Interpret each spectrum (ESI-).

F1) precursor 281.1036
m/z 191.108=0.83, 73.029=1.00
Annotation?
Ion formula C14H17O6-; adduct and structure open. Estimated probability 0.91. CE 25.

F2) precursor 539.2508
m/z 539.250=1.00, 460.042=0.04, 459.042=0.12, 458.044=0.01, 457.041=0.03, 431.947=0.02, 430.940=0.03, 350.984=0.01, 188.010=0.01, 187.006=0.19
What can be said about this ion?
No confident match or formula. CE 10.

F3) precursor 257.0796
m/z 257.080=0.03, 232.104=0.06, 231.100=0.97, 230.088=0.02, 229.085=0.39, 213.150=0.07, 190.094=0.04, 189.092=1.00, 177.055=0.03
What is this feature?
Not annotated. CE 30.

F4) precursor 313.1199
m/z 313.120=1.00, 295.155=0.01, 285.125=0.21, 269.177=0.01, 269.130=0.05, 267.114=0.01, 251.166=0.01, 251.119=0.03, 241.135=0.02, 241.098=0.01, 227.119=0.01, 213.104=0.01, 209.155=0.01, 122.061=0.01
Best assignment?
Peaks explained: 285.125 C16H17N2O3-, 269.130 C16H17N2O2-, 267.114 C16H15N2O2-, 251.119 C16H15N2O-, 241.135 C15H17N2O-, 213.104 C13H13N2O-. Tentative composition C17H17N2O4-. Estimated probability 0.83. CE 20.

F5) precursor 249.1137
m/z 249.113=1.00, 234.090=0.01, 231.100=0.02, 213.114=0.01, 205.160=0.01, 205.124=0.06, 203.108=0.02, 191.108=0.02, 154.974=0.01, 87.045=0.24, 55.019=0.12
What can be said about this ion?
Ion formula C14H17O4-; adduct and structure open. Estimated probability 0.99. CE 15.

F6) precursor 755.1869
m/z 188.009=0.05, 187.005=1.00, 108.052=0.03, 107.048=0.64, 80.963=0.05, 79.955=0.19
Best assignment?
Unassigned. CE 50.

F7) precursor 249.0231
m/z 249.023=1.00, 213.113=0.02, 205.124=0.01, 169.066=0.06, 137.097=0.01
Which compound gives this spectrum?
C12H9O4S-; most likely C12H10O4S as [M-H]-. No structure assigned. Estimated probability 1.00. CE 10.
Structure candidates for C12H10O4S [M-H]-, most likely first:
- 0.16 (4-phenylphenyl) hydrogen sulfate, O=S(=O)(O)Oc1ccc(-c2ccccc2)cc1
- 0.84 not listed

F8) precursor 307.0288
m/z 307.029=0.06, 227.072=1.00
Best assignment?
C14H11O6S-; most likely C14H12O6S as [M-H]-. No structure assigned. Estimated probability 0.99. CE 25.
Structure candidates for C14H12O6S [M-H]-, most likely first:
- 0.25 Resveratrol 3-sulfate, O=S(=O)(O)Oc1cc(O)cc(C=Cc2ccc(O)cc2)c1
- 0.14 Resveratrol 4'-sulfate, O=S(=O)(O)Oc1ccc(C=Cc2cc(O)cc(O)c2)cc1
- 0.61 not listed

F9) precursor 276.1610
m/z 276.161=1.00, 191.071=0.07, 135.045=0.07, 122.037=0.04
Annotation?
Main product ions: 191.071 C11H11O3-, 135.045 C8H7O2-. Ion formula C16H22NO3-; adduct and structure open. Estimated probability 0.99. CE 30.
Structure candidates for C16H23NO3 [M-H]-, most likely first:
- 0.11 O=C(CCCCc1ccc(O)c(O)c1)N1CCCCC1
- 0.89 not listed

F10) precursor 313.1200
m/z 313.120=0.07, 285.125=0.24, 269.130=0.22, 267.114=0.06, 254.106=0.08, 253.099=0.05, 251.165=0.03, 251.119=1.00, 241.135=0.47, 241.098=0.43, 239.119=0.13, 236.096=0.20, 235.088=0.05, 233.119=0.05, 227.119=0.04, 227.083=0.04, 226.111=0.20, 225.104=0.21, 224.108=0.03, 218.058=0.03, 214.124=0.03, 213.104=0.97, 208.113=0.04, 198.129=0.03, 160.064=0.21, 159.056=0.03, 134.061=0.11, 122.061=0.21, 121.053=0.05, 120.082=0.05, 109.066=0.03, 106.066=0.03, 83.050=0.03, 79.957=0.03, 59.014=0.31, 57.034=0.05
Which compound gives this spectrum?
Ion formula C17H17N2O4-; adduct and structure open. Estimated probability 0.98. CE 40.

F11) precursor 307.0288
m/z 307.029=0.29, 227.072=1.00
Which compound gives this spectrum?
C14H11O6S-; most likely C14H12O6S as [M-H]-. No structure assigned. Estimated probability 0.99. CE 20.
Structure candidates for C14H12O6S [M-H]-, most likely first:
- 0.25 Resveratrol 3-sulfate, O=S(=O)(O)Oc1cc(O)cc(C=Cc2ccc(O)cc2)c1
- 0.14 Resveratrol 4'-sulfate, O=S(=O)(O)Oc1ccc(C=Cc2cc(O)cc(O)c2)cc1
- 0.61 not listed

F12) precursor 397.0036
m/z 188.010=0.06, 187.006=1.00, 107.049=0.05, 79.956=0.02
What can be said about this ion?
Ion formula C14H14NaO8S2-; adduct and structure open. Another ion of the same compound would help confirm this. Estimated probability 0.93. CE 30.

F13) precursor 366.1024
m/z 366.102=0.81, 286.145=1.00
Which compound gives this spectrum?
C17H20NO6S-; most likely C17H21NO6S as [M-H]-. No structure assigned. Estimated probability 0.97. CE 20.

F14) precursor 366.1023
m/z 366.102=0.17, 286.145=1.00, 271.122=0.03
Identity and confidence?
C17H20NO6S-; most likely C17H21NO6S as [M-H]-. No structure assigned. Estimated probability 0.98. CE 25.

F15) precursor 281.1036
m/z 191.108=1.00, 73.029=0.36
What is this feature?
Ion formula C14H17O6-; adduct and structure open. Estimated probability 0.91. CE 20.

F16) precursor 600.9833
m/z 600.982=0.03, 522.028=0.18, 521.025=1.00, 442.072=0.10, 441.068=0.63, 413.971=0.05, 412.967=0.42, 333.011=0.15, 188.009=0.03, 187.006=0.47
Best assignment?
Not annotated. CE 25.

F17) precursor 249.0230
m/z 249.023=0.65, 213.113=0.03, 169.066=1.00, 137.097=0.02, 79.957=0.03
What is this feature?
C12H9O4S-; most likely C12H10O4S as [M-H]-. No structure assigned. Estimated probability 1.00. CE 20.
Structure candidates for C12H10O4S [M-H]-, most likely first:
- 0.16 (4-phenylphenyl) hydrogen sulfate, O=S(=O)(O)Oc1ccc(-c2ccccc2)cc1
- 0.84 not listed

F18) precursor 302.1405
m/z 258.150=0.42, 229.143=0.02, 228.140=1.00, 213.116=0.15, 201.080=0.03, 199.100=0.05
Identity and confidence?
Fragments: 258.150 C16H20NO2-, 228.140 C15H18NO-. C17H20NO4-; most likely C17H21NO4 as [M-H]-. No structure assigned. Likely class: Indoles and derivatives. Estimated probability 0.99. CE 40.
Structure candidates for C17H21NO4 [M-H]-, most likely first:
- 0.49 CCc1cc(O)cc2c3c([nH]c12)C(CC)(CC(=O)O)OCC3
- 0.09 CCc1c(O)ccc2c3c([nH]c12)C(CC)(CC(=O)O)OCC3
- 0.04 CCC1(CC(=O)O)OCCc2c1[nH]c1c(C(C)O)cccc21
- 0.38 not listed

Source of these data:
Source given for the study: Homo sapiens
Title: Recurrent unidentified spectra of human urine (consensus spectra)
